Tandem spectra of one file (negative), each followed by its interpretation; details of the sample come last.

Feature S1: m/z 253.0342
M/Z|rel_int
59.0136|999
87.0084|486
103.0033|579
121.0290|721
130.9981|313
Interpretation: Composition C11H9O7-; not identified further. Class: Benzene and substituted derivatives. tR 153 s. Energy setting: 30.
Peak formulas, by exact mass: 130.9981 C4H3O5-; 121.0290 C7H5O2-; 103.0033 C3H3O4-; 87.0084 C3H3O3-; 59.0136 C2H3O2-

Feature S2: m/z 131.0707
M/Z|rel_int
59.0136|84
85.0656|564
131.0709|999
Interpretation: Composition C6H11O3-; not identified further. tR 153 s. Energy setting: 30.
Peak formulas, by exact mass: 131.0709 precursor; 85.0656 C5H9O- loss of CH2O2; 59.0136 C2H3O2- loss of C4H8O

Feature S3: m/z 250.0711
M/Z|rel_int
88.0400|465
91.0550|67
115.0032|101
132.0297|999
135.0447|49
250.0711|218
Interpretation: Composition C12H12NO5-; not identified further. Class: Carboxylic acids and derivatives. tR 154 s. Energy setting: 30.
Peak formulas, by exact mass: 250.0711 precursor; 135.0447 C8H7O2-; 132.0297 C4H6NO4-; 115.0032 C4H3O4-; 91.0550 C7H7-; 88.0400 C3H6NO2-

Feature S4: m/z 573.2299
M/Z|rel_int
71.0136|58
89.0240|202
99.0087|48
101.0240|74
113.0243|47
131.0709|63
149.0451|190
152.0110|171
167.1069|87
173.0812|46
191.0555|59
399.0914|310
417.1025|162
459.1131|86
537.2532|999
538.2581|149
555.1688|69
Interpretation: C24H42ClO13-; most likely C24H42O13 as [M+Cl]-. No structure assigned. tR 154 s. Energy setting: 30.
Peak formulas, by exact mass: 537.2532 C24H41O13- loss of HCl; 191.0555 C7H11O6-; 173.0812 C8H13O4-; 167.1069 C10H15O2-; 152.0110 C7H4O4-•; 149.0451 C5H9O5-; 131.0709 C6H11O3-; 113.0243 C5H5O3-; 101.0240 C4H5O3-; 99.0087 C4H3O3-; 89.0240 C3H5O3-; 71.0136 C3H3O2-

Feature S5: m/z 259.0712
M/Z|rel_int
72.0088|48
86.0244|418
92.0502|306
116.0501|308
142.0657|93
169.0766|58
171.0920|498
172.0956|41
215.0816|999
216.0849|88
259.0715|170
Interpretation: Composition C13H11N2O4-; not identified further. Class: Harmala alkaloids. tR 154 s. Energy setting: 30.
Peak formulas, by exact mass: 259.0715 precursor; 215.0816 C12H11N2O2- loss of CO2; 171.0920 C11H11N2- loss of C2O4; 169.0766 C11H9N2- loss of C2H2O4; 142.0657 C10H8N-; 116.0501 C8H6N-; 92.0502 C6H6N-; 86.0244 C3H4NO2-; 72.0088 C2H2NO2-

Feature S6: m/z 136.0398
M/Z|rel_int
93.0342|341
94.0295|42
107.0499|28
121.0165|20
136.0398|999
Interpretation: C7H6NO2-; most likely C7H7NO2 as [M-H]-. No structure assigned. tR 155 s. Energy setting: 30.
Peak formulas, by exact mass: 136.0398 precursor; 94.0295 C5H4NO- loss of C2H2O; 93.0342 C6H5O- loss of HNCO
Structure candidates for C7H7NO2 [M-H]-, most likely first: 5-acetyl-1H-pyridin-2-one, CC(=O)c1ccc(=O)[nH]c1 0.15; none of these 0.85

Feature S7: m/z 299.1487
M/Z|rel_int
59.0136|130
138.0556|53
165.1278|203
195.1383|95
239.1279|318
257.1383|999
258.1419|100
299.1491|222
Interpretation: Composition C15H23O6-; not identified further. tR 155 s. Energy setting: 30.
Peak formulas, by exact mass: 299.1491 precursor; 257.1383 C13H21O5- loss of C2H2O; 239.1279 C13H19O4- loss of C2H4O2; 195.1383 C12H19O2-; 165.1278 C11H17O-; 59.0136 C2H3O2-

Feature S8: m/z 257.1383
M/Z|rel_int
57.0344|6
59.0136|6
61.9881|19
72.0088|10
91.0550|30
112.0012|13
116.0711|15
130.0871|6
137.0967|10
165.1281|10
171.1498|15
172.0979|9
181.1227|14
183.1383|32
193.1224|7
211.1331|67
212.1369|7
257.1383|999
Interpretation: Composition C13H21O5-; not identified further. tR 155 s. Energy setting: 30.
Peak formulas, by exact mass: 257.1383 precursor; 211.1331 C12H19O3- loss of CH2O2; 193.1224 C12H17O2- loss of CH2O2 + H2O; 183.1383 C11H19O2- loss of C2H2O3; 181.1227 C11H17O2- loss of C2H4O3; 165.1281 C11H17O- loss of C2H4O4; 137.0967 C9H13O-; 91.0550 C7H7-; 59.0136 C2H3O2-; 57.0344 C3H5O-

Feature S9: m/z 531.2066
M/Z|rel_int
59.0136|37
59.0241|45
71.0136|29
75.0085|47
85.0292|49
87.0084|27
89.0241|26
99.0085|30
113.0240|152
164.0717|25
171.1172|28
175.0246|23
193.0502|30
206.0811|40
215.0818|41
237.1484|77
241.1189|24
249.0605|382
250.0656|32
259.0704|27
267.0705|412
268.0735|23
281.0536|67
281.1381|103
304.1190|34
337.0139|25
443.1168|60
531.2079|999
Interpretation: Composition C24H35O13-; not identified further. tR 155 s. Energy setting: 30.
Peak formulas, by exact mass: 531.2079 precursor; 443.1168 C19H23O12- loss of C5H12O; 281.1381 C15H21O5-; 267.0705 C9H15O9-; 249.0605 C9H13O8-; 237.1484 C14H21O3-; 193.0502 C10H9O4-; 175.0246 C6H7O6-; 171.1172 C13H15-; 113.0240 C5H5O3-; 99.0085 C4H3O3-; 89.0241 C3H5O3-; 87.0084 C3H3O3-; 85.0292 C4H5O2-; 75.0085 C2H3O3-; 71.0136 C3H3O2-; 59.0136 C2H3O2-

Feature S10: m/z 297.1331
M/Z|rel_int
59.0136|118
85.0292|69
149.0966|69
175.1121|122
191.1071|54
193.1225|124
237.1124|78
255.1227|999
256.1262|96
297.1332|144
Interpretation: C15H21O6-; most likely C15H22O6 as [M-H]-. No structure assigned. tR 157 s. Energy setting: 30.
Peak formulas, by exact mass: 297.1332 precursor; 255.1227 C13H19O5- loss of C2H2O; 237.1124 C13H17O4- loss of C2H4O2; 193.1225 C12H17O2-; 191.1071 C12H15O2-; 175.1121 C12H15O-; 149.0966 C10H13O-; 85.0292 C4H5O2-; 59.0136 C2H3O2-

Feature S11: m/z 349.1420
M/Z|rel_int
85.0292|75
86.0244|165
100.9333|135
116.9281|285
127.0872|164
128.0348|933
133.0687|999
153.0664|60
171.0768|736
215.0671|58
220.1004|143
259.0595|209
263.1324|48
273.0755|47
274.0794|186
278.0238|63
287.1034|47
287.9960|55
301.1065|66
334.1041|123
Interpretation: C14H25N2O6S-; most likely C14H26N2O6S as [M-H]-. No structure assigned. Class: Carboxylic acids and derivatives. tR 157 s. Energy setting: 30.
Peak formulas, by exact mass: 220.1004 C9H18NO3S-; 215.0671 C8H11N2O5-; 171.0768 C7H11N2O3-; 153.0664 C7H9N2O2-; 133.0687 C6H13OS-; 128.0348 C5H6NO3-; 127.0872 C6H11N2O-; 86.0244 C3H4NO2-; 85.0292 C4H5O2-

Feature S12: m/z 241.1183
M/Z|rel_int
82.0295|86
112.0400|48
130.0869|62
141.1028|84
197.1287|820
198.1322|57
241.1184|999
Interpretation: Composition C11H17N2O4-; not identified further. Class: Carboxylic acids and derivatives. tR 157 s. Energy setting: 30.
Peak formulas, by exact mass: 241.1184 precursor; 197.1287 C10H17N2O2- loss of CO2; 141.1028 C7H13N2O-; 130.0869 C6H12NO2-; 112.0400 C5H6NO2-; 82.0295 C4H4NO-

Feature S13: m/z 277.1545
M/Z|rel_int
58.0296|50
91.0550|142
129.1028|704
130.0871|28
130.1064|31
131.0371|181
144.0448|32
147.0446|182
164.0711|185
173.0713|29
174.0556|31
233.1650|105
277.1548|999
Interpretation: Composition C15H21N2O3-; not identified further. Class: Carboxylic acids and derivatives. tR 157 s. Energy setting: 30.
Peak formulas, by exact mass: 277.1548 precursor; 233.1650 C14H21N2O- loss of CO2; 174.0556 C10H8NO2-; 173.0713 C10H9N2O-; 164.0711 C9H10NO2-; 147.0446 C9H7O2-; 144.0448 C9H6NO-; 131.0371 C8H5NO-•; 130.0871 C6H12NO2-; 129.1028 C6H13N2O-; 91.0550 C7H7-; 58.0296 C2H4NO-

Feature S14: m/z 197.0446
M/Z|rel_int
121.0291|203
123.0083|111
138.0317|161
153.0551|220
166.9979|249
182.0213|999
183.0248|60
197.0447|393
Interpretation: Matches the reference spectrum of Syringic acid. Formula C9H10O5, ion [M-H]-, structure COc1cc(C(=O)O)cc(OC)c1O. (Benzenoids / Benzene and substituted derivatives). tR 158 s. Energy setting: 30.
Peak formulas, by exact mass: 197.0447 precursor; 182.0213 C8H6O5-•; 153.0551 C8H9O3- loss of CO2; 138.0317 C7H6O3-•; 121.0291 C7H5O2- loss of C2H4O3

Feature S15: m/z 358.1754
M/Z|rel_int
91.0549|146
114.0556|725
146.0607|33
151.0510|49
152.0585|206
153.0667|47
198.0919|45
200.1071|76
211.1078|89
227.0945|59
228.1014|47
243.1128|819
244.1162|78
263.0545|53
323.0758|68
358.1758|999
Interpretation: Composition C19H24N3O4-; not identified further. Class: Polypeptides. tR 158 s. Energy setting: 30.
Peak formulas, by exact mass: 358.1758 precursor; 243.1128 C14H15N2O2-; 228.1014 C14H14NO2-; 211.1078 C10H15N2O3-; 200.1071 C13H14NO-; 198.0919 C13H12NO-; 153.0667 C7H9N2O2-; 152.0585 C7H8N2O2-•; 151.0510 C7H7N2O2-; 146.0607 C9H8NO-; 114.0556 C5H8NO2-; 91.0549 C7H7-

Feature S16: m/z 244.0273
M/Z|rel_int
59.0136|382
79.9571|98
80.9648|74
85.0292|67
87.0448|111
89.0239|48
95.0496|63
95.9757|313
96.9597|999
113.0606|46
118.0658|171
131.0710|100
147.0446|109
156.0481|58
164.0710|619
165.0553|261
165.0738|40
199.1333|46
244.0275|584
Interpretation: C9H10NO5S-; most likely C9H11NO5S as [M-H]-. No structure assigned. tR 159 s. Energy setting: 30.
Peak formulas, by exact mass: 244.0275 precursor; 165.0553 C9H9O3- loss of HNO2S; 164.0710 C9H10NO2- loss of SO3; 156.0481 C7H10NOS- loss of C2O4; 147.0446 C9H7O2- loss of H3NO3S; 118.0658 C8H8N-; 113.0606 C6H9O2-; 96.9597 HO4S-; 95.0496 C6H7O-; 89.0239 C3H5O3-; 87.0448 C4H7O2-; 85.0292 C4H5O2-; 80.9648 HO3S-; 59.0136 C2H3O2-
Structure candidates for C9H11NO5S [M-H]-, most likely first: 3-phenyl-2-(sulfoamino)propanoic acid, O=C(O)C(Cc1ccccc1)NS(=O)(=O)O (in silico) 0.16; none of these 0.84

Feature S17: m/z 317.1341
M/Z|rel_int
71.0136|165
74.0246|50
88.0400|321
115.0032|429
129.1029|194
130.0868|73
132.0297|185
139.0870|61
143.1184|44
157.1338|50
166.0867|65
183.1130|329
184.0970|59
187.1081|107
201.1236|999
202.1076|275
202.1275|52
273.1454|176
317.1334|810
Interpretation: Composition C13H21N2O7-; not identified further. tR 159 s. Energy setting: 30.
Peak formulas, by exact mass: 317.1334 precursor; 273.1454 C12H21N2O5- loss of CO2; 202.1076 C9H16NO4-; 201.1236 C9H17N2O3-; 187.1081 C8H15N2O3-; 184.0970 C9H14NO3-; 183.1130 C9H15N2O2-; 166.0867 C9H12NO2-; 157.1338 C8H17N2O-; 143.1184 C7H15N2O-; 139.0870 C7H11N2O-; 132.0297 C4H6NO4-; 130.0868 C6H12NO2-; 129.1029 C6H13N2O-; 115.0032 C4H3O4-; 88.0400 C3H6NO2-; 74.0246 C2H4NO2-; 71.0136 C3H3O2-

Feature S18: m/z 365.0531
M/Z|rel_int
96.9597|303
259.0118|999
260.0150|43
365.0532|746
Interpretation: C13H17O10S-; most likely C13H18O10S as [M-H]-. No structure assigned. tR 159 s. Energy setting: 30.
Peak formulas, by exact mass: 365.0532 precursor; 259.0118 C6H11O9S-; 96.9597 HO4S-

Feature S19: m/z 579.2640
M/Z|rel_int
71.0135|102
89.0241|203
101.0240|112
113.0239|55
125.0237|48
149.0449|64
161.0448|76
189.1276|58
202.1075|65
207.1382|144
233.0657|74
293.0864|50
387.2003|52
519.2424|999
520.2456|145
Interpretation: C26H43O14-; most likely C24H40O12 as [M+CH3COO]-. No structure assigned. tR 160 s. Energy setting: 30.
Peak formulas, by exact mass: 519.2424 C24H39O12- loss of C2H4O2; 387.2003 C19H31O8-; 293.0864 C11H17O9-; 233.0657 C9H13O7-; 207.1382 C13H19O2-; 189.1276 C13H17O-; 161.0448 C6H9O5-; 149.0449 C5H9O5-; 125.0237 C6H5O3-; 113.0239 C5H5O3-; 101.0240 C4H5O3-; 89.0241 C3H5O3-; 71.0135 C3H3O2-

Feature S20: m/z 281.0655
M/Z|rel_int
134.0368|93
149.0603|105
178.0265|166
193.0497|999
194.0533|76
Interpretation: C13H13O7-; most likely C13H14O7 as [M-H]-. No structure assigned. Class: Cinnamic acids and derivatives. tR 160 s. Energy setting: 30.
Peak formulas, by exact mass: 193.0497 C10H9O4- loss of C3H4O3; 178.0265 C9H6O4-•; 149.0603 C9H9O2-

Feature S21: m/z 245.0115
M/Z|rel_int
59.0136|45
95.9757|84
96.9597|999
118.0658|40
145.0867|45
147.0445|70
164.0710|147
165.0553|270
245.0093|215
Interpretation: C9H9O6S-; most likely C9H10O6S as [M-H]-. No structure assigned. tR 160 s. Energy setting: 30.
Peak formulas, by exact mass: 245.0093 precursor; 165.0553 C9H9O3- loss of SO3; 147.0445 C9H7O2- loss of H2O4S; 96.9597 HO4S-; 59.0136 C2H3O2-

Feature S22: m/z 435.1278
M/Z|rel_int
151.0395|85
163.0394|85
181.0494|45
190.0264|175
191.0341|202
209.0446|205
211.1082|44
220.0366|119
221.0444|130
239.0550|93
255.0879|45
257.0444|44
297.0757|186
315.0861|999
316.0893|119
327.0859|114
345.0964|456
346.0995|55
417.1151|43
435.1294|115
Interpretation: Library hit: Coatlin A; C21H24O10; [M-H]-; O=C(c1ccc(O)c(C2OC(CO)C(O)C(O)C2O)c1O)C(O)Cc1ccc(O)cc1. Alternative with the same formula: O=C(Cc1ccc(O)cc1)C(O)c1ccc(O)c(C2OC(CO)C(O)C(O)C2O)c1O. Compound class: Linear 1,3-diarylpropanoids. tR 161 s. Energy setting: 30.
Peak formulas, by exact mass: 435.1294 precursor; 345.0964 C18H17O7- loss of C3H6O3; 327.0859 C18H15O6-; 315.0861 C17H15O6-; 297.0757 C17H13O5-; 239.0550 C11H11O6-; 221.0444 C11H9O5-; 220.0366 C11H8O5-•; 209.0446 C10H9O5-; 191.0341 C10H7O4-; 190.0264 C10H6O4-•; 181.0494 C9H9O4-; 163.0394 C9H7O3-; 151.0395 C8H7O3-

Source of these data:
Organism or sample type: Medicago sativa (alfalfa silage)
Instrument: Thermo Orbitrap Exploris 120
Method: negative mode
Material: alfalfa silage
Treatment: no inoculation (water spray control)
This injection: chromatography: Reversed phase; Phenomenex Kinetex HILIC (50 x 2.1 mm, 2.6 μm); sample source: CK Silage; factor: No inoculation
Project: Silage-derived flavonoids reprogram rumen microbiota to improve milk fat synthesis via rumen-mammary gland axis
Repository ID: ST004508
